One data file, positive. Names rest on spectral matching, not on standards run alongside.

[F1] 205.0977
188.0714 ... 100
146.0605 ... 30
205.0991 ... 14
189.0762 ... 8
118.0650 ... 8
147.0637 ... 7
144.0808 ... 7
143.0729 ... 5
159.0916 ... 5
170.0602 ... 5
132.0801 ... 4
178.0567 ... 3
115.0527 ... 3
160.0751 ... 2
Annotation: [M+H]+, C11H12N2O2, c12ccccc1c(CC(N)C(=O)O)c[nH]2, Tryptophan [level 2] Alternative with the same formula: O=C(O)CNCc1c[nH]c2ccccc12. Class: Organoheterocyclic compounds / Indoles and derivatives. RT = 0.9 min.
Fragment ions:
205.0991 C11H13N2O2+ (precursor)
188.0714 C11H10NO2+
170.0602 C11H8NO+
160.0751 C10H10NO+
159.0916 C10H11N2+
146.0605 C9H8NO+
144.0808 C10H10N+
132.0801 C9H10N+
118.0650 C8H8N+

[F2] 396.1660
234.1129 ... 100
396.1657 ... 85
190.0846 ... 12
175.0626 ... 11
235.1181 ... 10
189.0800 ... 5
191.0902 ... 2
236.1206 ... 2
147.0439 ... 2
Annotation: Ion C19H26NO8+, likely [M+H]+ of C19H25NO8; structure open. RT = 1.3 min.
Ranked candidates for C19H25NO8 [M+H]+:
12% CC(O)Cc1cc(=O)c2cc(OC3OC(CO)C(O)C(O)C3O)ccc2n1C (in silico)
88% not listed
Fragment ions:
396.1657 C19H26NO8+ (precursor)
234.1129 C13H16NO3+
175.0626 C10H9NO2+•

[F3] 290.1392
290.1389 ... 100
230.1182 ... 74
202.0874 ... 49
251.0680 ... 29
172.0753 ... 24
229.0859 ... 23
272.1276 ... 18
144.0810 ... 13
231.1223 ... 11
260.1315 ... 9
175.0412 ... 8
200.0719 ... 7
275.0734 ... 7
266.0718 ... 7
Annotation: Ion C16H20NO4+, likely [M+H]+ of C16H19NO4; structure open. Likely class: Quinolines and derivatives. RT = 1.2 min.
Fragment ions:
290.1389 C16H20NO4+ (precursor)
272.1276 C16H18NO3+
230.1182 C14H16NO2+
229.0859 C14H13O3+
172.0753 C11H10NO+
144.0810 C10H10N+

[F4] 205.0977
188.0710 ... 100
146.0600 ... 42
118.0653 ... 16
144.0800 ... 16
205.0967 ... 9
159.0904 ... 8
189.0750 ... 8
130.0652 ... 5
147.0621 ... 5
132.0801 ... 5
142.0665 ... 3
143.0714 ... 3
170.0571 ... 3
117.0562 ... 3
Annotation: [M+H]+ of Tryptophan (C11H12N2O2); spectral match. NC(Cc1c[nH]c2ccccc12)C(=O)O The spectrum does not separate it from O=C(O)CNCc1c[nH]c2ccccc12. RT = 0.9 min.
Fragment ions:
205.0967 C11H13N2O2+ (precursor)
188.0710 C11H10NO2+
146.0600 C9H8NO+
144.0800 C10H10N+
132.0801 C9H10N+
130.0652 C9H8N+
118.0653 C8H8N+

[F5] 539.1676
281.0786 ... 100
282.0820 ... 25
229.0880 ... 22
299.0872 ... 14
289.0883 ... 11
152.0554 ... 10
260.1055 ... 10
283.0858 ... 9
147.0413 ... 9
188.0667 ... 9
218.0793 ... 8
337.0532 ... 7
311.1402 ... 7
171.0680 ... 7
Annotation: Composition C30H28NaO8+; not identified further. RT = 0.6 min.
Fragment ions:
311.1402 C21H20NaO+
289.0883 C10H18NaO8+
281.0786 C15H14NaO4+
147.0413 C7H8NaO2+

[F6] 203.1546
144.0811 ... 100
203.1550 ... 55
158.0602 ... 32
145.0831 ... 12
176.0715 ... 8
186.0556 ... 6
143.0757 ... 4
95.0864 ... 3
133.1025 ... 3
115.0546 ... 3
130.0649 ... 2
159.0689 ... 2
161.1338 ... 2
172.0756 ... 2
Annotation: Composition C13H19N2+; not identified further. RT = 1.4 min.
Fragment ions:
203.1550 C13H19N2+ (precursor)
144.0811 C10H10N+

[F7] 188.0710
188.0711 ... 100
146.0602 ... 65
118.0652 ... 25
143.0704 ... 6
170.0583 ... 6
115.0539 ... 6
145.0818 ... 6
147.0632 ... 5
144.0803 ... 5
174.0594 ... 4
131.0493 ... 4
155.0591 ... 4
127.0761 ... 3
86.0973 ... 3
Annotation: Composition C11H10NO2+; not identified further. RT = 0.9 min.
Fragment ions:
188.0711 C11H10NO2+ (precursor)
146.0602 C9H8NO+
144.0803 C10H10N+
131.0493 C9H7O+
118.0652 C8H8N+
115.0539 C9H7+

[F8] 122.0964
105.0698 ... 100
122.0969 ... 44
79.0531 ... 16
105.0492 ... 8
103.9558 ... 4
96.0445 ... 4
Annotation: Composition C8H12N+; not identified further. RT = 1.0 min.
Fragment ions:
122.0969 C8H12N+ (precursor)
105.0698 C8H9+

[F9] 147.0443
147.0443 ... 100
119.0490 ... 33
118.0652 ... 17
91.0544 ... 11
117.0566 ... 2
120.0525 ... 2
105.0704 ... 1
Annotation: Composition C9H7O2+; not identified further. RT = 1.2 min.
Fragment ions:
147.0443 C9H7O2+ (precursor)
119.0490 C8H7O+
91.0544 C7H7+

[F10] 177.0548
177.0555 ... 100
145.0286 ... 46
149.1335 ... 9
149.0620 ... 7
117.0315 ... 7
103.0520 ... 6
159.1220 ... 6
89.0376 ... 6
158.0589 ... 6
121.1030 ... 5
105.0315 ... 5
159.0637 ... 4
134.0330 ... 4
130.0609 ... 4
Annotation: Ion C10H9O3+, likely [M+H]+ of C10H8O3; structure open. RT = 1.4 min.
Fragment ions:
177.0555 C10H9O3+ (precursor)
145.0286 C9H5O2+
89.0376 C7H5+

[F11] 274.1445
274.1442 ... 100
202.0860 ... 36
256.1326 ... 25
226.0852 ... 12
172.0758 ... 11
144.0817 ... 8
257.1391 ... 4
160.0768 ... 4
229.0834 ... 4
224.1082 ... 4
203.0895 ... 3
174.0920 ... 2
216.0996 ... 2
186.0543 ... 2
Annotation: Ion C16H20NO3+, likely [M+H]+ of C16H19NO3; structure open. Likely class: Quinolines and derivatives. RT = 0.8 min.
Ranked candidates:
14% COc1c(CC2OC2(C)C)c(=O)n(C)c2ccccc12 as [M+H]+
11% Edulinine, COc1c(CC(O)C(C)(C)O)c(=O)n(C)c2ccccc12 as [M+H-H2O]+
11% Orijanone, COc1c(CC(=O)C(C)C)c(=O)n(C)c2ccccc12 as [M+H]+
6% COc1c2c(nc3c(C)cccc13)OC(C(C)(C)O)C2 as [M+H]+ (in silico)
58% not listed
Fragment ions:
274.1442 C16H20NO3+ (precursor)
256.1326 C16H18NO2+
226.0852 C14H12NO2+
202.0860 C12H12NO2+
186.0543 C11H8NO2+
174.0920 C11H12NO+
172.0758 C11H10NO+

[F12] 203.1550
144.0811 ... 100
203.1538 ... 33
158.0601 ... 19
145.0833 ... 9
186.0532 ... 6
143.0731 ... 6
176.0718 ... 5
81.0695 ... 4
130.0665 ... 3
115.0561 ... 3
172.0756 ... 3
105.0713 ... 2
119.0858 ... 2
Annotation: Composition C13H19N2+; not identified further. Likely class: Indoles and derivatives. RT = 1.4 min.
Fragment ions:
203.1538 C13H19N2+ (precursor)
144.0811 C10H10N+
81.0695 C6H9+

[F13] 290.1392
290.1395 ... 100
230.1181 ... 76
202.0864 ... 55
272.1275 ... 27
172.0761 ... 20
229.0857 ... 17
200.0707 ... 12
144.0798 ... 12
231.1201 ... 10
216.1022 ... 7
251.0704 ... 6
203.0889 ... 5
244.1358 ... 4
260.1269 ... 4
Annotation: Ion C16H20NO4+, likely [M+H]+ of C16H19NO4; structure open. RT = 1.3 min.
Fragment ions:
290.1395 C16H20NO4+ (precursor)
272.1275 C16H18NO3+
260.1269 C15H18NO3+
230.1181 C14H16NO2+
229.0857 C14H13O3+
216.1022 C13H14NO2+
202.0864 C12H12NO2+
200.0707 C12H10NO2+
172.0761 C11H10NO+
144.0798 C10H10N+

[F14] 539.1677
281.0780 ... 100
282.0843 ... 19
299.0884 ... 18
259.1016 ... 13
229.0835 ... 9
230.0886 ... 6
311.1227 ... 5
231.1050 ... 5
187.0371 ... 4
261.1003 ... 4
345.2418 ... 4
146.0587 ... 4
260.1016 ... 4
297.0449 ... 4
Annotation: Composition C30H28NaO8+; not identified further. RT = 0.7 min.
Fragment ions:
299.0884 C15H16NaO5+
281.0780 C15H14NaO4+
229.0835 C12H14NaO3+
187.0371 C9H8NaO3+

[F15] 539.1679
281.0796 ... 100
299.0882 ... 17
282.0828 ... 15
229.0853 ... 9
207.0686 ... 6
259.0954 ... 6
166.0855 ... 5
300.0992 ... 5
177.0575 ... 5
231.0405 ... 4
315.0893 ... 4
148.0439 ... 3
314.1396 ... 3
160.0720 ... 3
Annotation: Composition C30H28NaO8+; not identified further. RT = 0.7 min.
Fragment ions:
299.0882 C15H16NaO5+
259.0954 C15H15O4+
229.0853 C14H13O3+

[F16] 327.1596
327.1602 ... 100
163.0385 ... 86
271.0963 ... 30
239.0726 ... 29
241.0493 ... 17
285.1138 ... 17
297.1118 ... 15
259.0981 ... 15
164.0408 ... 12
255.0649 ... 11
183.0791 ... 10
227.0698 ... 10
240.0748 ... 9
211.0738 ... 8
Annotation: Ion C20H23O4+, likely [M+H]+ of C20H22O4; structure open. RT = 1.4 min.
Ranked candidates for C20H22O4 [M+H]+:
10% C=CC(C)(C)c1c(OC)c2c(c3ccc(=O)oc13)OC(C)(C)C=C2
8% Dentatin, C=CC(C)(C)c1c2c(c(OC)c3ccc(=O)oc13)C=CC(C)(C)O2
82% not listed
Fragment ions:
327.1602 C20H23O4+ (precursor)
297.1118 C18H17O4+
271.0963 C16H15O4+
255.0649 C15H11O4+
241.0493 C14H9O4+
227.0698 C14H11O3+
163.0385 C9H7O3+

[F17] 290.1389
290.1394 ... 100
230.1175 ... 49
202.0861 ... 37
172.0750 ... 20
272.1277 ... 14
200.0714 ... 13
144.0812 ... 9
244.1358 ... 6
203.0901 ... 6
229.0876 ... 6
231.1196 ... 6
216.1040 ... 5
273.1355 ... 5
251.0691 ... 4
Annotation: Ion C16H20NO4+, likely [M+H]+ of C16H19NO4; structure open. RT = 1.3 min.
Fragment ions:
290.1394 C16H20NO4+ (precursor)
272.1277 C16H18NO3+
230.1175 C14H16NO2+
202.0861 C12H12NO2+
200.0714 C12H10NO2+
172.0750 C11H10NO+
144.0812 C10H10N+

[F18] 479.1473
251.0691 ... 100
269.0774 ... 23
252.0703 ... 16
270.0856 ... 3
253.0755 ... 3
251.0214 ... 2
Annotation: Composition C28H24NaO6+; not identified further. Likely class: Coumarins and derivatives. RT = 1.0 min.
Fragment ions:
269.0774 C14H14NaO4+
251.0691 C16H11O3+

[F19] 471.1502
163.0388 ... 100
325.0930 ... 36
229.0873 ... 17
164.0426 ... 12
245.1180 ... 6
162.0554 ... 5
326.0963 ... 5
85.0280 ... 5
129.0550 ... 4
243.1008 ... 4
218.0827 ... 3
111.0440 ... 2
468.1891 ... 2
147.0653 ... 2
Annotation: Ion C21H27O12+, likely [M+H]+ of C21H26O12; structure open. RT = 1.4 min.
Ranked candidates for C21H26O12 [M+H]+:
43% CC1OC(OCC2OC(Oc3ccc4ccc(=O)oc4c3)C(O)C(O)C2O)C(O)C(O)C1O
6% CC1OC(OC2C(Oc3ccc4ccc(=O)oc4c3)OC(CO)C(O)C2O)C(O)C(O)C1O
51% not listed
Fragment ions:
325.0930 C15H17O8+
245.1180 C15H17O3+
163.0388 C9H7O3+
129.0550 C6H9O3+
85.0280 C4H5O2+

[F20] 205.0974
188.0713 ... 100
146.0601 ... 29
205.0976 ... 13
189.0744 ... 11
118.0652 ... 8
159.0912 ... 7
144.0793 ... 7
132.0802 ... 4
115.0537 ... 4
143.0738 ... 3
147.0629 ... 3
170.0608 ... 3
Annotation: [M+H]+ of Tryptophan (C11H12N2O2); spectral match. NC(Cc1c[nH]c2ccccc12)C(=O)O Could also be O=C(O)CNCc1c[nH]c2ccccc12. Belongs to Indoles and derivatives. RT = 1.1 min.
Fragment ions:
205.0976 C11H13N2O2+ (precursor)
188.0713 C11H10NO2+
170.0608 C11H8NO+
159.0912 C10H11N2+
146.0601 C9H8NO+
132.0802 C9H10N+
118.0652 C8H8N+

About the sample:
Sample origin: Citrus sinensis
Acquired on: maXis 4G
Preparation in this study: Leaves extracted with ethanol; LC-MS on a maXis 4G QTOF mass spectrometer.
This injection: method: maXis 4G LC-MS; extract: ethanol; material: leaf
Title: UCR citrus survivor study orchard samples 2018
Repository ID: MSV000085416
